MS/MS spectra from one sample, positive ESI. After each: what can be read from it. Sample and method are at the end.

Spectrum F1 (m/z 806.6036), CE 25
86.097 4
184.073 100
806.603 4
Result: Likely formula C47H84NO7P ([M+H]+, ion C47H85NO7P+). RT 634 s.
Assigned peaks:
- 86.097 = C5H12N+
- 184.073 = C5H15NO4P+
- 806.603 = precursor

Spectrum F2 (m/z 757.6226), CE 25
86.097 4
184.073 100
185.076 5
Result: sphingomyelin; SM 38:2;O2; C43H85N2O6P; [M+H]+. Only the total of carbons and double bonds is known. RT 637 s.
Assigned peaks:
- 184.073 = C5H15NO4P+

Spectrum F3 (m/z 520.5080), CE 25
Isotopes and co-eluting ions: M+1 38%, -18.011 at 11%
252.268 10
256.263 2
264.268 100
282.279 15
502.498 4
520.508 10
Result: ceramide; Cer 18:1;O2/16:0; C34H67NO3; [M+H-H2O]+. RT 639 s.
Assigned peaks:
- 252.268 = C17H34N+
- 264.268 = C18H34N+
- 282.279 = C18H36NO+
- 502.498 = C34H64NO+ (H2O lost)
- 520.508 = precursor

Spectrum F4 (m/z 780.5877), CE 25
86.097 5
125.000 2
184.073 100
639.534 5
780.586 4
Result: Composition C45H83NO7P+; not identified further. RT 634 s.
Assigned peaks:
- 86.097 = C5H12N+
- 184.073 = C5H15NO4P+
- 780.586 = precursor

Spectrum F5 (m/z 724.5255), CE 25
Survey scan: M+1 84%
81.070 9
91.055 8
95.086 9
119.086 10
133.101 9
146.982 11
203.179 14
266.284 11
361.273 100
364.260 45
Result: Composition C41H75NO7P+; not identified further. RT 639 s.
Assigned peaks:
- 81.070 = C6H9+
- 91.055 = C7H7+
- 95.086 = C7H11+
- 119.086 = C9H11+
- 133.101 = C10H13+
- 203.179 = C15H23+
- 266.284 = C18H36N+
- 361.273 = C23H37O3+
- 364.260 = C18H39NO4P+

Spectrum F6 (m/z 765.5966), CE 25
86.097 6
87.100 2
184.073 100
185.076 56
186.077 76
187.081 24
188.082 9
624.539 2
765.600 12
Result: Unknown. RT 635 s.

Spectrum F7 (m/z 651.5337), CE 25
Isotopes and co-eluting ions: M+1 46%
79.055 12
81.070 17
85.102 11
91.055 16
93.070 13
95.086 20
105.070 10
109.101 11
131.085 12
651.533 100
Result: Likely formula C43H72O5 ([M+H-H2O]+, ion C43H71O4+). RT 636 s.
Assigned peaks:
- 79.055 = C6H7+
- 81.070 = C6H9+
- 85.102 = C6H13+
- 91.055 = C7H7+
- 93.070 = C7H9+
- 95.086 = C7H11+
- 105.070 = C8H9+
- 109.101 = C8H13+
- 131.085 = C10H11+
- 651.533 = precursor

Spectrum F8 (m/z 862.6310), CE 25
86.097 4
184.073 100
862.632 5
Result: Likely formula C50H88NO8P ([M+H]+, ion C50H89NO8P+). RT 636 s.
Assigned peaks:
- 184.073 = C5H15NO4P+
- 862.632 = precursor

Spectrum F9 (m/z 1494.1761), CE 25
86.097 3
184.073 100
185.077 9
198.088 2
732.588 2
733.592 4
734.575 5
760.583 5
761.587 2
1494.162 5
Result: No annotation. RT 638 s.

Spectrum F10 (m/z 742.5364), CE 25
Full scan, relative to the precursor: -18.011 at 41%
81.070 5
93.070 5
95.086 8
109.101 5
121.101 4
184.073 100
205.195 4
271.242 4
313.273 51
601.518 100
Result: Composition C41H77NO8P+; not identified further. RT 638 s.
Assigned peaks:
- 81.070 = C6H9+
- 93.070 = C7H9+
- 95.086 = C7H11+
- 109.101 = C8H13+
- 121.101 = C9H13+
- 184.073 = C5H15NO4P+
- 205.195 = C15H25+
- 601.518 = C39H69O4+ (C2H8NO4P lost)

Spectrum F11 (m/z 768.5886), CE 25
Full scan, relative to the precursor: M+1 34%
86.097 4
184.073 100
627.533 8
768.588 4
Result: Lipid: PC O-36:4 (C44H82NO7P, [M+H]+). RT 638 s.
Assigned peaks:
- 184.073 = C5H15NO4P+
- 627.533 = C41H71O4+ (C3H12NO3P lost)
- 768.588 = precursor

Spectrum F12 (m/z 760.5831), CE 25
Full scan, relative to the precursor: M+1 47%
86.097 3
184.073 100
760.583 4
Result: Likely formula C42H82NO8P ([M+H]+, ion C42H83NO8P+). RT 637 s.
Assigned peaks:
- 184.073 = C5H15NO4P+
- 760.583 = precursor

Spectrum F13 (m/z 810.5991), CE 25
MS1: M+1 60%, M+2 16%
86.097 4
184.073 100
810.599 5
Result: Likely formula C46H84NO8P ([M+H]+, ion C46H85NO8P+). Likely class: Glycerophospholipids. RT 638 s.
Assigned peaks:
- 184.073 = C5H15NO4P+
- 810.599 = precursor

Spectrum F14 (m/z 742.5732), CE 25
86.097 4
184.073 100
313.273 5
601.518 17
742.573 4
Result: ether phosphatidylcholine; PC O-34:3; C42H80NO7P; [M+H]+. RT 635 s.
Assigned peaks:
- 184.073 = C5H15NO4P+
- 313.273 = C19H37O3+
- 601.518 = C39H69O4+ (C3H12NO3P lost)
- 742.573 = precursor

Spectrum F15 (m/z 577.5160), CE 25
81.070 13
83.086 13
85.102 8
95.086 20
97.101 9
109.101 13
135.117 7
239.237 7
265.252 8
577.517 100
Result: Composition C37H69O4+; not identified further. RT 637 s.
Assigned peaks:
- 81.070 = C6H9+
- 83.086 = C6H11+
- 85.102 = C6H13+
- 95.086 = C7H11+
- 97.101 = C7H13+
- 109.101 = C8H13+
- 135.117 = C10H15+
- 239.237 = C16H31O+
- 265.252 = C18H33O+
- 577.517 = precursor

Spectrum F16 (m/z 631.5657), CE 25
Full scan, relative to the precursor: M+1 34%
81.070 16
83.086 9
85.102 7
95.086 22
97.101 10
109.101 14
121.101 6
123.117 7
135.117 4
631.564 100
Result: Likely formula C41H76O5 ([M+H-H2O]+, ion C41H75O4+). RT 637 s.
Assigned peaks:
- 81.070 = C6H9+
- 83.086 = C6H11+
- 85.102 = C6H13+
- 95.086 = C7H11+
- 97.101 = C7H13+
- 109.101 = C8H13+
- 121.101 = C9H13+
- 123.117 = C9H15+
- 135.117 = C10H15+
- 631.564 = precursor

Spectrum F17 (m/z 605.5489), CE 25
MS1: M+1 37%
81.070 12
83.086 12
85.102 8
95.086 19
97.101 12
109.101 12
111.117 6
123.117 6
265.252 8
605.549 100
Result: Composition C39H73O4+; not identified further. Likely class: Glycerolipids. RT 634 s.
Assigned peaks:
- 81.070 = C6H9+
- 83.086 = C6H11+
- 85.102 = C6H13+
- 95.086 = C7H11+
- 97.101 = C7H13+
- 109.101 = C8H13+
- 111.117 = C8H15+
- 123.117 = C9H15+
- 265.252 = C18H33O+
- 605.549 = precursor

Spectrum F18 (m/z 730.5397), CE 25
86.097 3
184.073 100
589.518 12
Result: Composition C40H77NO8P+; not identified further. RT 638 s.
Assigned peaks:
- 184.073 = C5H15NO4P+
- 589.518 = C38H69O4+ (C2H8NO4P lost)

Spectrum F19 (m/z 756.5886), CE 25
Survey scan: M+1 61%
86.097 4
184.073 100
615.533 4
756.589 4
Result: Best ion formula, uncertain: C43H83NO7P+. RT 637 s.
Assigned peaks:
- 184.073 = C5H15NO4P+
- 756.589 = precursor

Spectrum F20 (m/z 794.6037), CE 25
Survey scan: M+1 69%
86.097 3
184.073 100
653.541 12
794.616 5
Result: Level 3: PC O-38:5 | C46H84NO7P | [M+H]+. RT 638 s.
Assigned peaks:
- 184.073 = C5H15NO4P+
- 794.616 = precursor

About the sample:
Organism: Homo sapiens
Instrument: ABI Sciex 6600 TripleTOF
Genotype: circLARP2 knockout
Material: Cultured cells
Strain: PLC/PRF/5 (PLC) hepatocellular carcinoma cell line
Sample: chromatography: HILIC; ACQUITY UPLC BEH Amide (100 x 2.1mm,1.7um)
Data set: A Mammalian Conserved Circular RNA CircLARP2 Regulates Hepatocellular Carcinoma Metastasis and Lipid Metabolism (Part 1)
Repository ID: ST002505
